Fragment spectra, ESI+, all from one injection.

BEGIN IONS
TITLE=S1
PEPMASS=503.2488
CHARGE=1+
60.9889 64
85.0292 89 C4H5O2+
87.0450 90 C4H7O2+
91.8936 77
95.0866 108 C7H11+
97.0292 106 C5H5O2+
115.0396 293 C5H7O3+
133.0499 222 C5H9O4+
133.1012 999 C10H13+
135.0141 73
170.0267 71
173.1331 351 C13H17+
191.1427 388 C13H19O+
209.1543 80 C13H21O2+
336.0479 120
336.0838 154
341.0645 260
END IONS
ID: The ion is C24H39O11+. Class: Prenol lipids. Eluted at 250 s.
Ranked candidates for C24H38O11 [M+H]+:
CC(=O)C=CC1=C(C)CC(OC2OC(COC3OCC(O)(CO)C3O)C(O)C(O)C2O)CC1(C)C (16%)
CC1=C(C=CC(C)OC2OC(CO)C(O)C(O)C2OC2OCC(O)(CO)C2O)C(C)(C)CC(=O)C1 (5%)
not listed (79%)

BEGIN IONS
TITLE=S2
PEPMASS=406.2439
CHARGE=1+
85.0289 95 C4H5O2+
95.0861 132 C7H11+
105.0703 74 C8H9+
115.0756 55 C6H11O2+
121.1016 54 C9H13+
131.0858 60 C10H11+
133.1016 232 C10H13+
145.0497 108 C6H9O4+
151.1118 141 C10H15O+
161.1324 190 C12H17+
163.1482 131 C12H19+
173.1326 999 C13H17+
191.1430 951 C13H19O+
209.1537 581 C13H21O2+ loss of C6H15NO6
227.1641 393 C13H23O3+ loss of C6H13NO5
281.8859 48
336.0714 82
336.1094 79
END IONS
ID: C19H36NO8+; most likely C19H32O8 as [M+NH4]+. No structure assigned. Eluted at 252 s.
Ranked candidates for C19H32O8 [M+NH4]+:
CC(=O)CCC1=C(C)C(OC2OC(CO)C(O)C(O)C2O)C(O)CC1(C)C (20%)
not listed (80%)

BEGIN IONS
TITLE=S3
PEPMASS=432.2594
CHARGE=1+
82.8722 45
137.0964 80 C9H13O+
149.0961 271 C10H13O+
162.1256 51
167.1061 121 C10H15O2+
189.1274 285 C13H17O+
207.1378 999 C13H19O2+
225.1484 883 C13H21O3+
336.0773 93
336.1144 62
END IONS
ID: The ion is C21H38NO8+. Eluted at 258 s.

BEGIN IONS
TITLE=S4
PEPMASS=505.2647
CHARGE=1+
73.0291 35
85.0289 37
97.0288 63 C5H5O2+
115.0392 97 C5H7O3+
119.0857 162 C9H11+
133.0495 67 C5H9O4+
133.1012 171 C10H13+
175.1481 999 C13H19+
193.1586 129 C13H21O+
211.1691 99 C13H23O2+
END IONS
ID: The ion is C24H41O11+. Eluted at 259 s.

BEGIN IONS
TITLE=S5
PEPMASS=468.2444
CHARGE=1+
109.0650 35
121.0649 190 C8H9O+
139.0753 67 C8H11O2+
143.0703 66 C7H11O3+
147.1166 40 C11H15+
157.0859 119 C8H13O3+
175.1117 49 C12H15O+
189.1273 66 C13H17O+
193.1223 137 C12H17O2+
199.1116 70 C14H15O+
207.1380 130 C13H19O2+
211.1327 242 C12H19O3+
217.1222 669 C14H17O2+
229.1428 48 C12H21O4+
235.1327 999 C14H19O3+
253.1432 877 C14H21O4+
271.1537 111 C14H23O5+ loss of C6H15NO6
289.1645 97 C14H25O6+ loss of C6H13NO5
END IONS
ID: C20H38NO11+; most likely C20H34O11 as [M+NH4]+. No structure assigned. Eluted at 262 s.

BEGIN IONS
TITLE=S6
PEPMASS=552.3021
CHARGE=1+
85.0290 285 C4H5O2+
95.0859 38
97.0287 57 C5H5O2+
99.0808 41 C6H11O+
119.0857 263 C9H11+
127.0393 109 C6H7O3+
133.1012 312 C10H13+
135.1167 51 C10H15+
145.0495 295 C6H9O4+
163.0602 95 C6H11O5+
175.1481 999 C13H19+
193.1587 302 C13H21O+
211.1692 606 C13H23O2+
END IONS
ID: C25H46NO12+; most likely C25H42O12 as [M+NH4]+. No structure assigned. Eluted at 263 s.
Ranked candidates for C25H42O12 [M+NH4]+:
3-hydroxy-beta-ionol 3-[glucosyl-(1->6)-glucoside], CC1=C(C=CC(C)O)C(C)(C)CC(OC2OC(COC3OC(CO)C(O)C(O)C3O)C(O)C(O)C2O)C1 (11%)
not listed (89%)

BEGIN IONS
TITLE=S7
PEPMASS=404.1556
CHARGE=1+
85.0292 32
85.0653 69 C5H9O+
91.0547 398 C7H7+
95.0861 183 C7H11+
99.0806 61 C6H11O+
113.0600 146 C6H9O2+
119.0858 57 C9H11+
123.0806 43 C8H11O+
127.0753 201 C7H11O2+
137.0597 152 C8H9O2+
141.0180 62 C6H5O4+
161.1320 108 C12H17+
179.1428 77 C12H19O+
193.0859 999 C11H13O3+
207.1378 253 C13H19O2+ loss of C4H7NO8
211.0967 277 C11H15O4+ loss of C6H11NO6
336.1087 43 C16H18NO7+ loss of CH8O3
END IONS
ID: C17H26NO10+; most likely C17H22O10 as [M+NH4]+. No structure assigned. Eluted at 267 s.
Ranked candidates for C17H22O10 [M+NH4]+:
O=C(Cc1ccccc1)OCC(CO)OC1OC(C(=O)O)C(O)C(O)C1O (in silico) (7%)
O=C(Cc1ccccc1)OCC(O)COC1OC(C(=O)O)C(O)C(O)C1O (in silico) (4%)
not listed (89%)

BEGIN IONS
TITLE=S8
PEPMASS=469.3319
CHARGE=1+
95.0860 361 C7H11+
107.0859 305 C8H11+
119.0857 430 C9H11+
121.1014 291 C9H13+
159.1171 312 C12H15+
175.1477 373 C13H19+
187.1478 415 C14H19+
189.1637 429 C14H21+
191.1429 402 C13H19O+
199.1483 330 C15H19+
201.1638 700 C15H21+
205.1588 790 C14H21O+
217.1587 386 C15H21O+
219.1743 753 C15H23O+
405.3147 692 C29H41O+ loss of CH2O2 + H2O
423.3258 999
451.3199 336 C30H43O3+ loss of H2O
469.3311 799 precursor
END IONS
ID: Level 3: related to the [M+H]+ ion of a known compound, C=C(C)C1CCC2(C(=O)O)CCC3(C)C(CCC4C5(C)CCC(=O)C(C)(C)C5C(O)CC43C)C12, with -H2 (-2.0157 Da). That gives C30H44O4 ([M+H]+). Treat the relationship as a lead only. Eluted at 274 s.

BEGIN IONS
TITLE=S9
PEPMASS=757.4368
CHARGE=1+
85.0289 135 C4H5O2+
115.0755 159 C6H11O2+
147.1163 119 C11H15+
149.1313 62
167.1060 138 C10H15O2+
253.1949 408 C19H25+
271.2052 999 C19H27O+
271.2317 105
289.2174 435 C19H29O2+
313.2136 81
451.2687 920 C25H39O7+
595.3824 172
616.6931 80
747.1193 77
END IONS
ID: C39H65O14+; most likely C39H64O14 as [M+H]+. No structure assigned. Eluted at 277 s.

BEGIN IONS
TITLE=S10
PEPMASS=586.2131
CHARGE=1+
69.0342 41 C4H5O+
85.0289 674 C4H5O2+
91.0547 999 C7H7+
97.0288 154 C5H5O2+
109.0285 56 C6H5O2+
127.0391 297 C6H7O3+
145.0495 530 C6H9O4+
163.0600 115 C6H11O5+
245.0809 104 C14H13O4+
269.0806 54 C16H13O4+
353.1020 59
371.1134 31
389.1227 32
END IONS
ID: C26H36NO14+; most likely C26H32O14 as [M+NH4]+. No structure assigned. Eluted at 278 s.

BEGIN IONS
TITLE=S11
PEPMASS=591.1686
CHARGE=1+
249.0521 26 C14H10NaO3+
267.0621 15
321.0579 29 C13H14NaO8+
347.0946 395 C12H20NaO10+
365.0604 16
365.1046 166
483.1119 111 C19H24NaO13+ loss of C7H8O
545.2179 41
547.1752 50
591.1679 999 precursor
END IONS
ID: C26H32NaO14+; most likely C26H32O14 as [M+Na]+. No structure assigned. Eluted at 278 s.
Ranked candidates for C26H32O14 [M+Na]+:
O=C(OCc1ccccc1)c1c(O)cccc1OC1OC(COC2OC(CO)C(O)C(O)C2O)C(O)C(O)C1O (in silico) (13%)
not listed (87%)

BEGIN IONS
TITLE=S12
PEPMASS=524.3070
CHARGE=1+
69.0341 72
73.0290 71
85.0289 139 C4H5O2+
87.0445 89 C4H7O2+
95.0860 35
97.0288 191 C5H5O2+
115.0392 383 C5H7O3+
121.1015 49 C9H13+
127.0391 76 C6H7O3+
133.0495 290 C5H9O4+
133.1017 39
145.0494 102 C6H9O4+
150.0763 36 C5H12NO4+
153.0178 41
177.1637 999 C13H21+
195.1742 454 C13H23O+
309.2061 35
331.0446 42
END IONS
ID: [M+NH4]+ of C24H42O11; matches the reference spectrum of CC(O)C=CC1C(C)CC(OC2OC(COC3OCC(O)(CO)C3O)C(O)C(O)C2O)CC1(C)C. Isomers are not excluded. Eluted at 281 s.

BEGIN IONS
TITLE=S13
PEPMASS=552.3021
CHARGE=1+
109.0290 110 C6H5O2+
121.0654 91 C8H9O+
127.0389 171 C6H7O3+
143.0701 103 C7H11O3+
175.1120 95 C12H15O+
187.0608 105 C8H11O5+
193.1222 171 C12H17O2+
199.1120 75 C14H15O+
207.1378 142 C13H19O2+
211.1325 201 C12H19O3+
217.1220 542 C14H17O2+
229.1436 77 C12H21O4+
235.1327 922 C14H19O3+
253.1433 999 C14H21O4+
271.1538 159 C14H23O5+
379.1768 127
397.1859 180
415.1963 98
END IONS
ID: C25H46NO12+; most likely C25H42O12 as [M+NH4]+. No structure assigned. Eluted at 288 s.

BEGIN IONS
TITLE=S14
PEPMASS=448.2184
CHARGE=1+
97.0652 140 C6H9O+
99.0446 176 C5H7O2+
119.0495 68 C8H7O+
125.0598 293 C7H9O2+
137.0597 68 C8H9O2+
143.0704 487 C7H11O3+
145.1012 149 C11H13+
163.1115 571 C11H15O+
173.0960 323 C12H13O+
187.1116 357 C13H15O+
191.1072 287 C12H15O2+
205.1223 615 C13H17O2+
209.1184 74 C12H17O3+
215.1066 620 C14H15O2+
233.1172 999 C14H17O3+
251.1275 400 C14H19O4+ loss of C6H15NO6
269.1384 129 C14H21O5+ loss of C6H13NO5
272.0634 185
END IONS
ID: C20H34NO10+; most likely C20H30O10 as [M+NH4]+. No structure assigned. Eluted at 294 s.
Ranked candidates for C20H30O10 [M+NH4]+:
CC(C=CC(=O)O)=CC=CCC(OC1OC(CO)C(O)C(O)C1O)C(C)CC(=O)O (41%)
not listed (59%)

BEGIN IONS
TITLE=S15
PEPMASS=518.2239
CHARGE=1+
57.0342 49 C3H5O+
69.0342 166 C4H5O+
73.0290 61 C3H5O2+
85.0289 361 C4H5O2+
85.0653 236 C5H9O+
87.0445 255 C4H7O2+
97.0288 345 C5H5O2+
105.0338 594 C7H5O+
115.0392 747 C5H7O3+
123.0442 759 C7H7O2+
127.0390 131 C6H7O3+
133.0495 698 C5H9O4+
145.0495 390 C6H9O4+
150.0760 118 C5H12NO4+
163.0600 122 C6H11O5+
189.0909 999 C12H13O2+
199.0964 65 C10H15O4+
285.0961 39
END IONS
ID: C23H36NO12+; most likely C23H32O12 as [M+NH4]+. No structure assigned. Class: Fatty Acyls. Eluted at 304 s.

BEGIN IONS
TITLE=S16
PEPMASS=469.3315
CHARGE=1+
95.0859 352 C7H11+
107.0858 380 C8H11+
119.0858 468 C9H11+
133.1011 359 C10H13+
173.1326 365 C13H17+
185.1324 517 C14H17+
187.1481 950 C14H19+
189.1637 499 C14H21+
199.1478 433 C15H19+
201.1636 999 C15H21+
203.1433 354 C14H19O+
205.1586 810 C14H21O+
213.1638 357 C16H21+
219.1740 620 C15H23O+
405.3150 892 C29H41O+ loss of CH2O2 + H2O
423.3253 868 C29H43O2+ loss of CH2O2
451.3197 475
469.3310 891 precursor
END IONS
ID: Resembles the [M+H-H2O]+ spectrum of Asiatic Acid (CC1CCC2(C(=O)O)CCC3(C)C(=CCC4C5(C)CC(O)C(O)C(C)(CO)C5CCC43C)C2C1C, m/z 471.3469); the precursor differs by -H2. That gives C30H45O4+. The link is tentative. Eluted at 305 s.

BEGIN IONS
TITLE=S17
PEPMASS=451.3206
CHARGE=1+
107.0858 172 C8H11+
109.1015 176 C8H13+
121.1014 205 C9H13+
133.1014 162 C10H13+
145.1016 170 C11H13+
147.1171 161 C11H15+
159.1171 201 C12H15+
173.1331 191 C13H17+
175.1472 284
187.1480 631 C14H19+
189.1633 278 C14H21+
199.1481 403 C15H19+
201.1636 619 C15H21+
205.1590 352 C14H21O+
213.1635 187 C16H21+
405.3153 787 C29H41O+ loss of CH2O2
433.3092 231 C30H41O2+ loss of H2O
451.3207 999 precursor
END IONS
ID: The ion is C30H43O3+. Class: Prenol lipids. Eluted at 305 s.

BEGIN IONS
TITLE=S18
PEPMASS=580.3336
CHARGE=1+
81.0705 266 C6H9+
85.0290 257 C4H5O2+
93.0703 167 C7H9+
95.0859 356 C7H11+
105.0703 265 C8H9+
107.0858 381 C8H11+
109.1015 370 C8H13+
119.0856 245 C9H11+
121.1012 200 C9H13+
133.1013 146 C10H13+
135.1167 191 C10H15+
145.0496 179 C6H9O4+
147.1167 459 C11H15+
161.1326 202 C12H17+
163.1483 131 C12H19+
203.1793 999 C15H23+
347.2211 174
365.2308 247
END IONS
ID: C27H50NO12+; most likely C27H46O12 as [M+NH4]+. No structure assigned. Eluted at 308 s.

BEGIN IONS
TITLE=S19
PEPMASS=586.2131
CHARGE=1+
85.0289 119 C4H5O2+
91.0547 999 C7H7+
97.0288 105 C5H5O2+
127.0391 51 C6H7O3+
145.0496 83 C6H9O4+
245.0808 57 C14H13O4+
END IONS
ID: C26H36NO14+; most likely C26H32O14 as [M+NH4]+. No structure assigned. Eluted at 312 s.

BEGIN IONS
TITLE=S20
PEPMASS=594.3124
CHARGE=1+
85.0289 158 C4H5O2+
97.0288 41 C5H5O2+
109.0650 72 C7H9O+
127.0389 73 C6H7O3+
145.0494 146 C6H9O4+
163.0602 38
189.1640 35
217.1583 44 C15H21O+
235.1690 139 C15H23O2+
253.1795 999 C15H25O3+
END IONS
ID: C27H48NO13+; most likely C27H44O13 as [M+NH4]+. No structure assigned. Eluted at 314 s.

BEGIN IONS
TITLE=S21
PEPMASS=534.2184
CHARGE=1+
69.0343 67 C4H5O+
75.0088 54
85.0292 86 C4H5O2+
85.0657 201 C5H9O+
87.0446 118 C4H7O2+
97.0290 127 C5H5O2+
105.0024 58
115.0392 484 C5H7O3+
121.0293 88 C7H5O2+
133.0492 399 C5H9O4+
139.0390 999 C7H7O3+
145.0498 70 C6H9O4+
303.1716 66
305.0641 73
329.2495 80
336.2541 86
434.4167 69
500.3991 72
END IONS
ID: C23H36NO13+; most likely C23H32O13 as [M+NH4]+. No structure assigned. Class: Fatty Acyls. Eluted at 316 s.

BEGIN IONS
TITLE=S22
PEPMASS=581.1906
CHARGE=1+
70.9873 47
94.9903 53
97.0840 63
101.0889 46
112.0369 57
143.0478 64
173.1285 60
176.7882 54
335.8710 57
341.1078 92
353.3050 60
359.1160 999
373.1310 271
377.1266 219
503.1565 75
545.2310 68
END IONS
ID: Unassigned. Eluted at 317 s.

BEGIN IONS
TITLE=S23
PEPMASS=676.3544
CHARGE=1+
109.0290 81 C6H5O2+
127.0390 174 C6H7O3+
143.0704 101 C7H11O3+
157.0865 75 C8H13O3+
187.0594 77 C8H11O5+
193.1226 158 C12H17O2+
207.1377 149 C13H19O2+
211.1324 231 C12H19O3+
217.1222 462 C14H17O2+
227.1278 95 C12H19O4+
229.1439 78 C12H21O4+
235.1326 885 C14H19O3+
253.1431 999 C14H21O4+
271.1535 172 C14H23O5+
361.1645 84 C20H25O6+
379.1742 167
397.1857 270 C20H29O8+
415.1968 138 C20H31O9+
END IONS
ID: C32H54NO14+; most likely C32H50O14 as [M+NH4]+. No structure assigned. Eluted at 318 s.

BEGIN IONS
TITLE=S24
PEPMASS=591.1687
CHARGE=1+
347.0946 427 C12H20NaO10+
483.1103 999 C19H24NaO13+ loss of C7H8O
591.1661 417 precursor
END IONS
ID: The ion is C26H32NaO14+. Eluted at 321 s.

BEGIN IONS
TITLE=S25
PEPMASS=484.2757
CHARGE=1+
55.0191 37
69.0341 38
69.0706 143 C5H9+
71.0499 40 C4H7O+
83.0863 46 C6H11+
85.0289 913 C4H5O2+
91.0394 86 C3H7O3+
97.0289 231 C5H5O2+
109.0287 74 C6H5O2+
127.0389 422 C6H7O3+
145.0495 999 C6H9O4+
163.0598 226 C6H11O5+
215.1936 40
251.1615 45
269.1738 90
280.3196 46
336.1716 68
445.1259 45
END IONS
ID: C21H42NO11+; most likely C21H38O11 as [M+NH4]+. No structure assigned. Class: Fatty Acyls. Eluted at 323 s.

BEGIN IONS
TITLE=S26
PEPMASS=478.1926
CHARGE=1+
93.0703 58 C7H9+
107.0861 34
109.0650 53 C7H9O+
121.0651 65 C8H9O+
135.0808 48 C9H11O+
137.0957 46 C9H13O+
147.1167 80 C11H15+
153.0913 64 C9H13O2+
171.1168 68 C13H15+
175.1110 37
189.1273 123 C13H17O+
199.1123 36
207.1381 193 C13H19O2+
217.1226 475 C14H17O2+
235.1328 999 C14H19O3+
253.1430 336 C14H21O4+
339.1433 80 C17H23O7+ loss of C3H9NO5
364.7499 33
END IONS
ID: Best ion formula, uncertain: C20H32NO12+. Eluted at 325 s.

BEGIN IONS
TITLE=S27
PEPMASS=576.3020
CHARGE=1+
95.0864 60 C7H11+
109.1015 81 C8H13+
119.0857 96 C9H11+
121.1014 76 C9H13+
133.1013 81 C10H13+
145.0496 45 C6H9O4+
149.0960 52 C10H13O+
175.1481 233 C13H19+
189.1639 233 C14H21+
199.1484 42 C15H19+
206.0454 44 C10H8NO4+
217.1583 355 C15H21O+
235.1690 999 C15H23O2+
253.1795 59 C15H25O3+
277.1790 76
319.1915 217 C19H27O4+
379.2090 132
397.2225 486 C21H33O7+ loss of C6H13NO5
END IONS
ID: C27H46NO12+; most likely C27H42O12 as [M+NH4]+. No structure assigned. Eluted at 328 s.

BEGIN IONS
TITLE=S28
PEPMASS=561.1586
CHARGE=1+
159.0057 54 C7H4NaO3+
317.0839 523 C11H18NaO9+
321.0575 65 C13H14NaO8+
453.1000 999 C18H22NaO12+ loss of C7H8O
561.1582 615 precursor
END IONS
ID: C25H30NaO13+; most likely C25H30O13 as [M+Na]+. No structure assigned. Eluted at 338 s.

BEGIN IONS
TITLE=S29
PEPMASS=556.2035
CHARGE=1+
69.0342 107 C4H5O+
85.0289 64 C4H5O2+
87.0446 130 C4H7O2+
91.0547 999 C7H7+
97.0290 190 C5H5O2+
115.0393 396 C5H7O3+
133.0496 434 C5H9O4+
245.0808 85 C14H13O4+
520.2264 97
END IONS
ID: C25H34NO13+; most likely C25H30O13 as [M+NH4]+. No structure assigned. Eluted at 338 s.
Ranked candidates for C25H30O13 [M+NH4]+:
O=C(OCc1ccccc1)c1c(O)cccc1OC1OC(COC2OCC(O)(CO)C2O)C(O)C(O)C1O (7%)
O=C(OCc1ccccc1)c1c(O)cccc1OC1OC(CO)C(O)C(O)C1OC1OCC(O)(CO)C1O (4%)
not listed (89%)

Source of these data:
Source: Fuchsia procumbens
Mass spectrometer: Orbitrap Fusion
Material: leaf
Setting: botanical garden, adult live plants
Title: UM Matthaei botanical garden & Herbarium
Tags: Plant peptides
